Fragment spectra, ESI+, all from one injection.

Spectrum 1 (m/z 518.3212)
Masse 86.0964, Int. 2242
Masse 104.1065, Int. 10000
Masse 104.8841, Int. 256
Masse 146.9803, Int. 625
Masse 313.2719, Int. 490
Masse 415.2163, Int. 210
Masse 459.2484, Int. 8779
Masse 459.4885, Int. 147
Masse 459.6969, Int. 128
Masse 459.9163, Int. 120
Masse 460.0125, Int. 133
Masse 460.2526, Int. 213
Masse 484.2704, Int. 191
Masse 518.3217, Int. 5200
Lipid LPC 16:0 (C24H50NO7P, [M+Na]+), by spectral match. The spectrum gives chain length, not branching or attachment site. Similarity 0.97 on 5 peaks. Elutes at 640 s.
Annotated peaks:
- 518.3217 = C24H50NNaO7P+ (precursor)
- 459.2484 = C21H41NaO7P+ (C3H9N lost)
- 313.2719 = C19H37O3+
- 104.1065 = C5H14NO+
- 86.0964 = C5H12N+

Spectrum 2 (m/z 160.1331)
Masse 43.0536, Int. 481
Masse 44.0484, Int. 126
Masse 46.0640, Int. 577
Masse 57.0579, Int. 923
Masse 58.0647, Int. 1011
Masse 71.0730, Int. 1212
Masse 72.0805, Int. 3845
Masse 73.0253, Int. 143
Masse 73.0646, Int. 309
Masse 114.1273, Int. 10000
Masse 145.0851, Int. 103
Ion formula C8H18NO2+; adduct and structure open. Class: Carboxylic acids and derivatives. Elutes at 583 s.
Annotated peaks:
- 114.1273 = C7H16N+ (CH2O2 lost)
- 72.0805 = C4H10N+ (C4H8O2 lost)
- 58.0647 = C3H8N+ (C5H10O2 lost)
- 43.0536 = C3H7+ (C5H11NO2 lost)

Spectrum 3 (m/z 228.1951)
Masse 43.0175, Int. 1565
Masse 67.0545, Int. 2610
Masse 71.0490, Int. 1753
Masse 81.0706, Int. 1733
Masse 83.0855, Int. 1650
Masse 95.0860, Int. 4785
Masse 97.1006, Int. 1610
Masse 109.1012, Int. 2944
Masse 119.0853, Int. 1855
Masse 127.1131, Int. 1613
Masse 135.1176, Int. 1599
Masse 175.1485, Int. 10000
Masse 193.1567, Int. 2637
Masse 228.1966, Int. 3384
Ion formula C13H26NO2+; adduct and structure open. Elutes at 483 s.
Annotated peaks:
- 228.1966 = C13H26NO2+ (precursor)
- 175.1485 = C13H19+ (2 H2O + NH3 lost)
- 119.0853 = C9H11+ (C4H15NO2 lost)
- 109.1012 = C8H13+ (C5H13NO2 lost)
- 97.1006 = C7H13+ (C6H13NO2 lost)
- 95.0860 = C7H11+ (C6H15NO2 lost)
- 83.0855 = C6H11+ (C7H15NO2 lost)
- 81.0706 = C6H9+ (C7H17NO2 lost)
- 71.0490 = C4H7O+ (C9H19NO lost)
- 67.0545 = C5H7+ (C8H19NO2 lost)
- 43.0175 = C2H3O+ (C11H23NO lost)

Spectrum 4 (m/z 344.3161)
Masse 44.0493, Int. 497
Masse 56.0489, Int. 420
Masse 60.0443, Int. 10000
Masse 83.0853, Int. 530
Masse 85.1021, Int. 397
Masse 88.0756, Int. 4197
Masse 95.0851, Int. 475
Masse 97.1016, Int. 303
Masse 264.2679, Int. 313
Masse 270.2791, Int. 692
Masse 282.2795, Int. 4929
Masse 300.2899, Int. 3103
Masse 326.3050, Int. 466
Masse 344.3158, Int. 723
Ion formula C20H42NO3+; adduct and structure open. Elutes at 605 s.
Annotated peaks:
- 344.3158 = C20H42NO3+ (precursor)
- 326.3050 = C20H40NO2+ (H2O lost)
- 300.2899 = C18H38NO2+ (C2H4O lost)
- 282.2795 = C18H36NO+ (C2H6O2 lost)
- 270.2791 = C17H36NO+ (C3H6O2 lost)
- 95.0851 = C7H11+
- 88.0756 = C4H10NO+
- 83.0853 = C6H11+
- 60.0443 = C2H6NO+
- 56.0489 = C3H6N+
- 44.0493 = C2H6N+
Ranked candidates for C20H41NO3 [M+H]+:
- 4-(hydroxymethyl)-2-methyl-6-tetradecyl-1,3-oxazinan-5-ol, CCCCCCCCCCCCCCC1OC(C)NC(CO)C1O, p=0.39
- none of these, p=0.61

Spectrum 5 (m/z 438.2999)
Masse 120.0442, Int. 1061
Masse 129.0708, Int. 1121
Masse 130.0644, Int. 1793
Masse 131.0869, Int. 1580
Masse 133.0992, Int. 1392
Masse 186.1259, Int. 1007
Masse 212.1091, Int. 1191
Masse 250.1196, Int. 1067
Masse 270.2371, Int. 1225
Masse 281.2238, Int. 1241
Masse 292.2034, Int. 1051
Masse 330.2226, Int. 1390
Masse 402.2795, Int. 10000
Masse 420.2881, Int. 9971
Ion formula C28H40NO3+; adduct and structure open. Elutes at 715 s.
Annotated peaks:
- 420.2881 = C28H38NO2+ (H2O lost)
- 402.2795 = C28H36NO+ (2 H2O lost)
- 292.2034 = C18H28O3+•
- 130.0644 = C9H8N+
- 120.0442 = C7H6NO+
Ranked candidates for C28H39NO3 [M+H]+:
- Terpendole e, CC(C)(O)C1CC(O)C2(C)C(CCC3(C)C2CCC2Cc4c([nH]c5ccccc45)C23C)O1, p=0.20
- none of these, p=0.80

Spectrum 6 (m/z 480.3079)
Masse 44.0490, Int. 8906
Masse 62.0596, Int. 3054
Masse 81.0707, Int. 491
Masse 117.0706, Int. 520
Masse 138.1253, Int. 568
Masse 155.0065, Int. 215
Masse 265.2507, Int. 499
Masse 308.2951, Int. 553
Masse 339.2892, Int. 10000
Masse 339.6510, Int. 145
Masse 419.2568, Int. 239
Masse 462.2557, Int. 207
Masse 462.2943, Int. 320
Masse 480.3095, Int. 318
Lipid: LPE 18:1 (C23H46NO7P, [M+H]+). Elutes at 656 s.
Annotated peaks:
- 480.3095 = C23H47NO7P+ (precursor)
- 339.2892 = C21H39O3+ (C2H8NO4P lost)
- 308.2951 = C20H38NO+ (C3H9O6P lost)
- 117.0706 = C9H9+
- 81.0707 = C6H9+
- 62.0596 = C2H8NO+
- 44.0490 = C2H6N+

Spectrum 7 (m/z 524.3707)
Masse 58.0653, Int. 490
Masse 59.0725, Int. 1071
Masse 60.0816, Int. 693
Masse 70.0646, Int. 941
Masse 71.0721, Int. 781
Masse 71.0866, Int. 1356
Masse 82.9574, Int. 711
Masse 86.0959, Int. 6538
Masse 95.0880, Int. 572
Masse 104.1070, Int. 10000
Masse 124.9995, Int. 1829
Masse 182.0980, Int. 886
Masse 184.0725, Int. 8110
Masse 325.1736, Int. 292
[M+H]+ of LPC 18:0, C26H54NO7P (rule-based lipid annotation). Elutes at 693 s.
Annotated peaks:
- 184.0725 = C5H15NO4P+
- 124.9995 = C2H6O4P+
- 104.1070 = C5H14NO+
- 86.0959 = C5H12N+
- 70.0646 = C4H8N+
- 60.0816 = C3H10N+
- 58.0653 = C3H8N+

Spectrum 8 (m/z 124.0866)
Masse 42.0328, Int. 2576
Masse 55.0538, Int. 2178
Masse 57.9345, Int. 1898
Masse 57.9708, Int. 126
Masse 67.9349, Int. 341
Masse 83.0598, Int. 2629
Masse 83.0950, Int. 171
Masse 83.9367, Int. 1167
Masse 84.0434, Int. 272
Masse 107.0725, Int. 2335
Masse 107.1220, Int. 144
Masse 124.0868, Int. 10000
Ion formula C6H10N3+; adduct and structure open. Elutes at 731 s.
Annotated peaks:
- 124.0868 = C6H10N3+ (precursor)
- 83.0598 = C4H7N2+ (C2H3N lost)
- 55.0538 = C4H7+ (C2H3N3 lost)
- 42.0328 = C2H4N+ (C4H6N2 lost)

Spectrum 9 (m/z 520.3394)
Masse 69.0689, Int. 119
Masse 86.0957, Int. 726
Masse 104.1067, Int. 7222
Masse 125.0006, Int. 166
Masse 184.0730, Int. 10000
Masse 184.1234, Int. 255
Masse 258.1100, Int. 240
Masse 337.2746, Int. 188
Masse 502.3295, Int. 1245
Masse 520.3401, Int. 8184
Level 3: LPC 18:2 | C26H50NO7P | [M+H]+. The chain is known only by its carbons and double bonds. Elutes at 627 s.
Annotated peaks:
- 520.3401 = C26H51NO7P+ (precursor)
- 502.3295 = C26H49NO6P+ (H2O lost)
- 184.0730 = C5H15NO4P+
- 104.1067 = C5H14NO+
- 86.0957 = C5H12N+

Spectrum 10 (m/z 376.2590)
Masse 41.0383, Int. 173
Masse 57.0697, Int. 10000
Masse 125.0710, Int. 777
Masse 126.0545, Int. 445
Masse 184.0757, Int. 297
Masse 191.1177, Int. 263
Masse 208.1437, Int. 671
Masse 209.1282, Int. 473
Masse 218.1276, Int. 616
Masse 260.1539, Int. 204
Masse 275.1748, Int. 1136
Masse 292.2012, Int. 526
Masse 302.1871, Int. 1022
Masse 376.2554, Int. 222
Ion formula C21H34N3O3+; adduct and structure open. Elutes at 554 s.
Annotated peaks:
- 376.2554 = C21H34N3O3+ (precursor)
- 302.1871 = C19H26O3+•
- 292.2012 = C16H26N3O2+ (C5H8O lost)
- 275.1748 = C16H23N2O2+ (C5H11NO lost)
- 218.1276 = C12H16N3O+ (C9H18O2 lost)
- 209.1282 = C11H17N2O2+ (C10H17NO lost)
- 208.1437 = C11H18N3O+ (C10H16O2 lost)
- 126.0545 = C6H8NO2+
- 125.0710 = C6H9N2O+
- 57.0697 = C4H9+

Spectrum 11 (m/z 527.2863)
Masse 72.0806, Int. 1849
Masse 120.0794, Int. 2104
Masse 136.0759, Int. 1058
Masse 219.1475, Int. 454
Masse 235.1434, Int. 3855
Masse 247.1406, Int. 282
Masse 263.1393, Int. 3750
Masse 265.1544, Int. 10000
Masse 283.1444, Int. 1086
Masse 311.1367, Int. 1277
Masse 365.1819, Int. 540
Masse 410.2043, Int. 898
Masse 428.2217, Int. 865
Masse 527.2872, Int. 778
Likely formula C28H38N4O6 ([M+H]+, ion C28H39N4O6+). Class: Polypeptides. Elutes at 363 s.
Annotated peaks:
- 527.2872 = C28H39N4O6+ (precursor)
- 365.1819 = C17H25N4O5+ (C11H14O lost)
- 311.1367 = C15H21NO6+•
- 283.1444 = C17H19N2O2+
- 265.1544 = C14H21N2O3+
- 263.1393 = C14H19N2O3+
- 235.1434 = C13H19N2O2+
- 136.0759 = C8H10NO+
- 72.0806 = C4H10N+
Ranked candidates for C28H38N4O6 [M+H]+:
- CC(C)C(N)C(=O)NC(Cc1ccc(O)cc1)C(=O)NC(Cc1ccccc1)C(=O)NC(C(=O)O)C(C)C (in silico), p=0.19
- none of these, p=0.81

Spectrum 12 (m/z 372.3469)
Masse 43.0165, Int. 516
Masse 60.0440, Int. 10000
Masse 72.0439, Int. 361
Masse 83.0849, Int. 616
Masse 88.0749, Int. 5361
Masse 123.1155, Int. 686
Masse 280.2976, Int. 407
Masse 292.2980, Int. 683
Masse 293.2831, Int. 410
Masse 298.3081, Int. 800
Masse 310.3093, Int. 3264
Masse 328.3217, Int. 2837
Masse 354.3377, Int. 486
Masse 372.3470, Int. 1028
Best ion formula, uncertain: C22H46NO3+. Elutes at 652 s.
Annotated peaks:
- 372.3470 = C22H46NO3+ (precursor)
- 328.3217 = C20H42NO2+ (C2H4O lost)
- 310.3093 = C20H40NO+ (C2H6O2 lost)
- 293.2831 = C20H37O+ (C2H9NO2 lost)
- 88.0749 = C4H10NO+
- 83.0849 = C6H11+
- 60.0440 = C2H6NO+

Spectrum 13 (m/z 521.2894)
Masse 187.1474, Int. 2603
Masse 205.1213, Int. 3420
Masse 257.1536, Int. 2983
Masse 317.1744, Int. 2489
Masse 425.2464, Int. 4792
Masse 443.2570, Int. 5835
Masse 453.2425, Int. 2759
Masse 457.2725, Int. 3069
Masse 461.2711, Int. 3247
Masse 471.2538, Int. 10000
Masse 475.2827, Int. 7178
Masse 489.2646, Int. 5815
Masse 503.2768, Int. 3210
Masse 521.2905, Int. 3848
Ion formula C32H41O6+; adduct and structure open. Elutes at 694 s.
Annotated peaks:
- 521.2905 = C32H41O6+ (precursor)
- 503.2768 = C32H39O5+ (H2O lost)
- 489.2646 = C31H37O5+ (CH4O lost)
- 475.2827 = C31H39O4+ (CH2O2 lost)
- 471.2538 = C31H35O4+ (CH6O2 lost)
- 457.2725 = C31H37O3+ (CH2O2 + H2O lost)
- 453.2425 = C31H33O3+ (CH8O3 lost)
- 443.2570 = C30H35O3+ (C2H6O3 lost)
- 425.2464 = C30H33O2+ (C2H8O4 lost)
- 317.1744 = C19H25O4+
- 257.1536 = C17H21O2+
- 205.1213 = C13H17O2+
- 187.1474 = C14H19+

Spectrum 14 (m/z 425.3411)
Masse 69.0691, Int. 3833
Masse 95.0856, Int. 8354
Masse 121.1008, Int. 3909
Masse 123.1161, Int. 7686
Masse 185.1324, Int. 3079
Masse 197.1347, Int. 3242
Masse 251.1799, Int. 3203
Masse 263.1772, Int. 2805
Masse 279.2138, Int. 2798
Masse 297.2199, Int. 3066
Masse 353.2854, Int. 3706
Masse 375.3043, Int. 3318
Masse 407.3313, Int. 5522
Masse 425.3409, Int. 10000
The ion is best explained as C29H45O2+. Elutes at 686 s.
Annotated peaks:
- 425.3409 = C29H45O2+ (precursor)
- 407.3313 = C29H43O+ (H2O lost)
- 375.3043 = C28H39+ (CH6O2 lost)
- 297.2199 = C21H29O+ (C8H16O lost)
- 251.1799 = C19H23+ (C10H22O2 lost)
- 185.1324 = C14H17+
- 123.1161 = C9H15+
- 121.1008 = C9H13+
- 95.0856 = C7H11+
- 69.0691 = C5H9+

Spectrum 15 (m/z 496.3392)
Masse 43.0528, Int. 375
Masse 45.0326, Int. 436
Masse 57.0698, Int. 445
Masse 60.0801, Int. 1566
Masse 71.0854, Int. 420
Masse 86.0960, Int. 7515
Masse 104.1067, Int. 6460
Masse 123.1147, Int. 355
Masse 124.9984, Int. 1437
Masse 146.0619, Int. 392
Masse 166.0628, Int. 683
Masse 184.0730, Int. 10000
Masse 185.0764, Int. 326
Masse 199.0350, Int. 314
[M+H]+ of LPC 16:0, C24H50NO7P (rule-based lipid annotation). Elutes at 641 s.
Annotated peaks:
- 184.0730 = C5H15NO4P+
- 166.0628 = C5H13NO3P+
- 104.1067 = C5H14NO+
- 86.0960 = C5H12N+
- 71.0854 = C5H11+
- 60.0801 = C3H10N+
- 57.0698 = C4H9+
- 45.0326 = C2H5O+

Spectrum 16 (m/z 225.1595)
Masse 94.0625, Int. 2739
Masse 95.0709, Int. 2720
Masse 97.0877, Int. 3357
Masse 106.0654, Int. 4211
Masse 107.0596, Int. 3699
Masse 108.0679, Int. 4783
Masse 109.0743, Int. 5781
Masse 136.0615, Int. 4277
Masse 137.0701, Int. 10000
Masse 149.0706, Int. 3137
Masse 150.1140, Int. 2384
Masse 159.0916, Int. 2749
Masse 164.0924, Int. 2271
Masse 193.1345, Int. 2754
Ion formula C12H21N2O2+; adduct and structure open. Elutes at 543 s.
Annotated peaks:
- 159.0916 = C10H11N2+ (C2H10O2 lost)
- 150.1140 = C9H14N2+•
- 137.0701 = C7H9N2O+ (C5H12O lost)
- 108.0679 = C6H8N2+•
- 107.0596 = C6H7N2+ (C6H14O2 lost)
- 106.0654 = C7H8N+ (C5H13NO2 lost)

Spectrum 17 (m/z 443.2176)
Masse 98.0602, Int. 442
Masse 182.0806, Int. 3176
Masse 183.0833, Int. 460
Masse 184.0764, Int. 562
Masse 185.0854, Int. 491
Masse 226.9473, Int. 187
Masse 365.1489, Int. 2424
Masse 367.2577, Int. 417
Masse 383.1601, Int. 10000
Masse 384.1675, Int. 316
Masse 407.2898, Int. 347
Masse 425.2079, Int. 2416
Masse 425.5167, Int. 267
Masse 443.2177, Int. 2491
Ion formula C24H31N2O6+; adduct and structure open. Elutes at 746 s.
Annotated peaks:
- 443.2177 = C24H31N2O6+ (precursor)
- 425.2079 = C24H29N2O5+ (H2O lost)
- 383.1601 = C21H23N2O5+ (C3H8O lost)
- 365.1489 = C21H21N2O4+ (C3H10O2 lost)
- 182.0806 = C9H12NO3+
- 98.0602 = C5H8NO+

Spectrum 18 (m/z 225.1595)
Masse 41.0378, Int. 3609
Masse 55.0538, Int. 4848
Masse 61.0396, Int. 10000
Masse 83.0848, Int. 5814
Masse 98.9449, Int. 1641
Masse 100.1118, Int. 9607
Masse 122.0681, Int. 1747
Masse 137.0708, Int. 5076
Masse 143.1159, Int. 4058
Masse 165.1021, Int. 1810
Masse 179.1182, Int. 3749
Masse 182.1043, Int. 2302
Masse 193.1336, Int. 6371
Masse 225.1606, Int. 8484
Likely formula C12H20N2O2 ([M+H]+, ion C12H21N2O2+). Elutes at 505 s.
Annotated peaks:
- 225.1606 = C12H21N2O2+ (precursor)
- 193.1336 = C11H17N2O+ (CH4O lost)
- 182.1043 = C9H14N2O2+•
- 179.1182 = C10H15N2O+ (C2H6O lost)
- 165.1021 = C9H13N2O+ (C3H8O lost)
- 137.0708 = C7H9N2O+ (C5H12O lost)
- 100.1118 = C6H14N+ (C6H7NO2 lost)
- 83.0848 = C6H11+ (C6H10N2O2 lost)
- 55.0538 = C4H7+ (C8H14N2O2 lost)
- 41.0378 = C3H5+ (C9H16N2O2 lost)

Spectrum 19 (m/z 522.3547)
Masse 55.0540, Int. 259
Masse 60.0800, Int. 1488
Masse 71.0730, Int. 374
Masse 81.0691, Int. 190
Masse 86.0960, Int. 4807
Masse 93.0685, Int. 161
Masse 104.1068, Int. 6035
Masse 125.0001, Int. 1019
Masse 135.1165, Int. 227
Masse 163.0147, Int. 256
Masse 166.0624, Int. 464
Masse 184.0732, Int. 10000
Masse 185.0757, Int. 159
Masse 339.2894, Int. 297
lysophosphatidylcholine; LPC 18:1; C26H52NO7P; [M+H]+. Elutes at 658 s.
Annotated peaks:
- 184.0732 = C5H15NO4P+
- 166.0624 = C5H13NO3P+
- 125.0001 = C2H6O4P+
- 104.1068 = C5H14NO+
- 86.0960 = C5H12N+
- 60.0800 = C3H10N+

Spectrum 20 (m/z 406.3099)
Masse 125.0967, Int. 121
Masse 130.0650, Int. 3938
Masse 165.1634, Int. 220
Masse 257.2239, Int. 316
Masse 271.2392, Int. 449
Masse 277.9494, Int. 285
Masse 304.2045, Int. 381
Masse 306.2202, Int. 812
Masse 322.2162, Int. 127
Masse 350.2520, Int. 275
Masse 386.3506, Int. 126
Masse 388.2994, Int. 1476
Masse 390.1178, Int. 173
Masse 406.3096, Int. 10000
Likely formula C28H39NO ([M+H]+, ion C28H40NO+). Elutes at 727 s.
Annotated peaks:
- 406.3096 = C28H40NO+ (precursor)
- 388.2994 = C28H38N+ (H2O lost)
- 306.2202 = C22H28N+ (C6H12O lost)
- 304.2045 = C22H26N+ (C6H14O lost)
- 165.1634 = C12H21+
- 130.0650 = C9H8N+
Ranked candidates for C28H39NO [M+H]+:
- Nominine, C=C1CCC2(C)C(C)CCC(O)C2(CCC=C(C)C)C1Cc1c[nH]c2ccccc12, p=0.12
- CC(C)=CC1CC23C(CCC(C)C2(C)CCC(C)C3Cc2c[nH]c3ccccc23)O1 (in silico), p=0.04
- CC(C)=CCCC1(C)C2=C(CCC1O)C(C)(Cc1c[nH]c3ccccc13)C(C)CC2, p=0.04
- none of these, p=0.80

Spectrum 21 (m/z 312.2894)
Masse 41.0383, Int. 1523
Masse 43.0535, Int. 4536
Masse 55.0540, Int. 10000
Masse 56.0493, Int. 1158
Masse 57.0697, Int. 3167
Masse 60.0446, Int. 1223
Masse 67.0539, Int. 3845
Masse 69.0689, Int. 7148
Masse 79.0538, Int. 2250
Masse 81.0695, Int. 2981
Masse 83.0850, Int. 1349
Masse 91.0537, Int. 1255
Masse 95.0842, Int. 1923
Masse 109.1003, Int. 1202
Likely formula C19H37NO2 ([M+H]+, ion C19H38NO2+). Elutes at 576 s.
Annotated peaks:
- 109.1003 = C8H13+
- 91.0537 = C7H7+
- 83.0850 = C6H11+
- 81.0695 = C6H9+
- 79.0538 = C6H7+
- 69.0689 = C5H9+
- 67.0539 = C5H7+
- 60.0446 = C2H6NO+
- 57.0697 = C4H9+
- 56.0493 = C3H6N+
- 55.0540 = C4H7+
- 43.0535 = C3H7+
- 41.0383 = C3H5+

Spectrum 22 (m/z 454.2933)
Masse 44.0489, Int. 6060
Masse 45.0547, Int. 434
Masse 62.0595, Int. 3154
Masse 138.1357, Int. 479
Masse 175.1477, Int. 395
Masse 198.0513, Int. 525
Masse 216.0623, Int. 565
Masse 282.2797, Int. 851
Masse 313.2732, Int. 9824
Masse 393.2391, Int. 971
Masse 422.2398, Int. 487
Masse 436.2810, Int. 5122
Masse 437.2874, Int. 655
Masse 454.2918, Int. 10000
Level 3: LPE 16:0 | C21H44NO7P | [M+H]+. Branching and the place of the chain on the backbone are not determined. Elutes at 637 s.
Annotated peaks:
- 454.2918 = C21H45NO7P+ (precursor)
- 436.2810 = C21H43NO6P+ (H2O lost)
- 393.2391 = C19H38O6P+ (C2H7NO lost)
- 313.2732 = C19H37O3+ (C2H8NO4P lost)
- 282.2797 = C18H36NO+ (C3H9O6P lost)
- 216.0623 = C5H15NO6P+
- 198.0513 = C5H13NO5P+
- 175.1477 = C13H19+
- 62.0595 = C2H8NO+
- 44.0489 = C2H6N+

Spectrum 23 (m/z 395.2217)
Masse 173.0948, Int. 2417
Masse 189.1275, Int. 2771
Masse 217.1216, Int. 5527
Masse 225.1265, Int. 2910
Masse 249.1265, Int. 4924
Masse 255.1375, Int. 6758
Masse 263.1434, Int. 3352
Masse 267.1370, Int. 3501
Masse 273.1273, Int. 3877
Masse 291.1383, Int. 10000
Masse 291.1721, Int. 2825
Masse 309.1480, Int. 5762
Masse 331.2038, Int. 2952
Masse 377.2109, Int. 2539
Ion formula C25H31O4+; adduct and structure open. Elutes at 594 s.
Annotated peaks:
- 377.2109 = C25H29O3+ (H2O lost)
- 331.2038 = C24H27O+ (CH2O2 + H2O lost)
- 309.1480 = C20H21O3+ (C5H10O lost)
- 291.1383 = C20H19O2+ (C5H12O2 lost)
- 267.1370 = C18H19O2+ (C7H12O2 lost)
- 263.1434 = C19H19O+ (C6H12O3 lost)
- 255.1375 = C17H19O2+ (C8H12O2 lost)
- 249.1265 = C18H17O+ (C7H14O3 lost)
- 225.1265 = C16H17O+ (C9H14O3 lost)
- 217.1216 = C14H17O2+ (C11H14O2 lost)
- 189.1275 = C13H17O+
- 173.0948 = C12H13O+

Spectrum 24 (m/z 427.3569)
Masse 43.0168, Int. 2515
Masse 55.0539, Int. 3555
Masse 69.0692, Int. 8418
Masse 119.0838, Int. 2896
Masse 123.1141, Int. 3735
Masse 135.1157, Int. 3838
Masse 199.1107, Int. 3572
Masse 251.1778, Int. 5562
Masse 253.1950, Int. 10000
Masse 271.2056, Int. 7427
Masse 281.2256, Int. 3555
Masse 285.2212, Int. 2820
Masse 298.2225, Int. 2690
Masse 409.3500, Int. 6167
Ion formula C29H47O2+; adduct and structure open. Elutes at 749 s.
Annotated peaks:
- 285.2212 = C20H29O+ (C9H18O lost)
- 281.2256 = C21H29+ (C8H18O2 lost)
- 271.2056 = C19H27O+ (C10H20O lost)
- 253.1950 = C19H25+ (C10H22O2 lost)
- 199.1107 = C14H15O+
- 135.1157 = C10H15+
- 69.0692 = C5H9+
- 55.0539 = C4H7+
- 43.0168 = C2H3O+

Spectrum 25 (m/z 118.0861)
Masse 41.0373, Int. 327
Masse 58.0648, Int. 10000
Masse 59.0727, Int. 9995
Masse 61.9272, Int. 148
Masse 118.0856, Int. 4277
Ion formula C5H12NO2+; adduct and structure open. Class: Carboxylic acids and derivatives. Elutes at 736 s.
Annotated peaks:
- 118.0856 = C5H12NO2+ (precursor)
- 58.0648 = C3H8N+ (C2H4O2 lost)

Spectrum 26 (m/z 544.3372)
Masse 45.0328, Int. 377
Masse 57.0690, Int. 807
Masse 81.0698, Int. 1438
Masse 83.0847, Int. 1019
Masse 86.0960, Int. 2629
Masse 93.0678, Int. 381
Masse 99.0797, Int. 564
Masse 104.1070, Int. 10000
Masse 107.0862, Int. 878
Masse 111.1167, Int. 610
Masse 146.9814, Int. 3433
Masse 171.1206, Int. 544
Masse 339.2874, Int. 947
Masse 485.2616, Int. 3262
Tentative: LPC 18:1 (C26H52NO7P, [M+Na]+). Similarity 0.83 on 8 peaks. Elutes at 658 s.
Annotated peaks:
- 485.2616 = C23H43NaO7P+ (C3H9N lost)
- 146.9814 = C2H5NaO4P+
- 104.1070 = C5H14NO+
- 86.0960 = C5H12N+
- 83.0847 = C6H11+
- 81.0698 = C6H9+

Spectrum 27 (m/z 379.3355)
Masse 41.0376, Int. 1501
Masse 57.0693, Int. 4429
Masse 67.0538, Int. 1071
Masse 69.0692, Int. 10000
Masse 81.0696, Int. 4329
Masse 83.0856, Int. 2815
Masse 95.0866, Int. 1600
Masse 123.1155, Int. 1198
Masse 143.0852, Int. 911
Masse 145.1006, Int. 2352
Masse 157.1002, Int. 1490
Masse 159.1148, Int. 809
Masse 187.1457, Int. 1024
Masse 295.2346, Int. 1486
Ion formula C28H43+; adduct and structure open. Elutes at 732 s.
Annotated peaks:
- 157.1002 = C12H13+
- 145.1006 = C11H13+
- 143.0852 = C11H11+
- 83.0856 = C6H11+
- 81.0696 = C6H9+
- 69.0692 = C5H9+
- 67.0538 = C5H7+
- 57.0693 = C4H9+
- 41.0376 = C3H5+
Ranked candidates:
- Ergosterol, CC(C)C(C)C=CC(C)C1CCC2C3=CC=C4CC(O)CCC4(C)C3CCC21C as [M+H-H2O]+, p=0.26
- CC(C)C(C)C=CC(C)C1CCC2C3C(O)C=C4CC(O)CCC4(C)C3CCC12C as [M+H-2H2O]+, p=0.08
- CC1=C(C=CC2=CCCC3(C)C2CCC3C(C)C=CC(C)C(C)C)CC(O)CC1 as [M+H-H2O]+, p=0.04
- ergosta-7,22-diene-3beta,6beta-diol, CC(C)C(C)C=CC(C)C1CCC2C3=CC(O)C4CC(O)CCC4(C)C3CCC21C as [M+H-2H2O]+, p=0.03
- none of these, p=0.59

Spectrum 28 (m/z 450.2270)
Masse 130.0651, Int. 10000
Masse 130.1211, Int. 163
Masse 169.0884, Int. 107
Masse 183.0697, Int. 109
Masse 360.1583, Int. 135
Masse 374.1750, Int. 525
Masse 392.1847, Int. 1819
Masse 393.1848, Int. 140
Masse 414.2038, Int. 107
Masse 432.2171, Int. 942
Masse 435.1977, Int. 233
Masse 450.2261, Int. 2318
Ion formula C27H32NO5+; adduct and structure open. Elutes at 654 s.
Annotated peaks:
- 450.2261 = C27H32NO5+ (precursor)
- 432.2171 = C27H30NO4+ (H2O lost)
- 392.1847 = C24H26NO4+ (C3H6O lost)
- 374.1750 = C24H24NO3+ (C3H8O2 lost)
- 130.0651 = C9H8N+

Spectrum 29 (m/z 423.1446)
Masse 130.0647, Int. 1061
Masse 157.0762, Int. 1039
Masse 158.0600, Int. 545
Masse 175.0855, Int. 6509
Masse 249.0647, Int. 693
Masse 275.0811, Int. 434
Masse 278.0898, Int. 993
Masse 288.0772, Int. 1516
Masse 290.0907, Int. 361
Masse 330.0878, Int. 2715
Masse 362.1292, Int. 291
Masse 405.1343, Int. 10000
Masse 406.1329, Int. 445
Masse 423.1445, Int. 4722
Likely formula C25H18N4O3 ([M+H]+, ion C25H19N4O3+). Elutes at 484 s.
Annotated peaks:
- 423.1445 = C25H19N4O3+ (precursor)
- 405.1343 = C25H17N4O2+ (H2O lost)
- 330.0878 = C19H12N3O3+ (C6H7N lost)
- 288.0772 = C17H10N3O2+ (C8H9NO lost)
- 275.0811 = C17H11N2O2+ (C8H8N2O lost)
- 249.0647 = C15H9N2O2+ (C10H10N2O lost)
- 175.0855 = C10H11N2O+
- 158.0600 = C10H8NO+
- 157.0762 = C10H9N2+
- 130.0647 = C9H8N+
Ranked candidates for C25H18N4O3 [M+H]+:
- Asperlicin E, O=C1c2ccccc2-n2c(nc3ccccc3c2=O)C2CC3(O)c4ccccc4NC3N12, p=0.44
- O=C1NC(CC23OC2Nc2ccccc23)c2nc3ccccc3c(=O)n2-c2ccccc21, p=0.12
- none of these, p=0.44

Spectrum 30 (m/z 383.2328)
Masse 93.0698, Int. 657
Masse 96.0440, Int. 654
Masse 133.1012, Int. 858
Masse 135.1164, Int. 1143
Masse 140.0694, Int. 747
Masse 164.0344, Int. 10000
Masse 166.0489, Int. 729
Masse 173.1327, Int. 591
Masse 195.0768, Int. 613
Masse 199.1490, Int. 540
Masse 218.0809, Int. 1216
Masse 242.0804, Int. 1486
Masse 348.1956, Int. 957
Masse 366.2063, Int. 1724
Best ion formula, uncertain: C23H31N2O3+. Elutes at 575 s.
Annotated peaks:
- 366.2063 = C23H28NO3+ (NH3 lost)
- 348.1956 = C23H26NO2+ (H2O + NH3 lost)
- 242.0804 = C14H12NO3+ (C9H19N lost)
- 218.0809 = C12H12NO3+ (C11H19N lost)
- 195.0768 = C9H11N2O3+ (C14H20 lost)
- 173.1327 = C13H17+
- 166.0489 = C8H8NO3+
- 164.0344 = C8H6NO3+
- 140.0694 = C7H10NO2+
- 135.1164 = C10H15+
- 133.1012 = C10H13+
- 96.0440 = C5H6NO+
- 93.0698 = C7H9+

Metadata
Source: Aspergillus section Flavi
MS platform: Agilent Quadrupole Time-of-Flight LC/MS
Material: agar culture plugs
Time: 7 days
Extract: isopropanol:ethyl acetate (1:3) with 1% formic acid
Medium: Czapek yeast agar (CYA)
Title: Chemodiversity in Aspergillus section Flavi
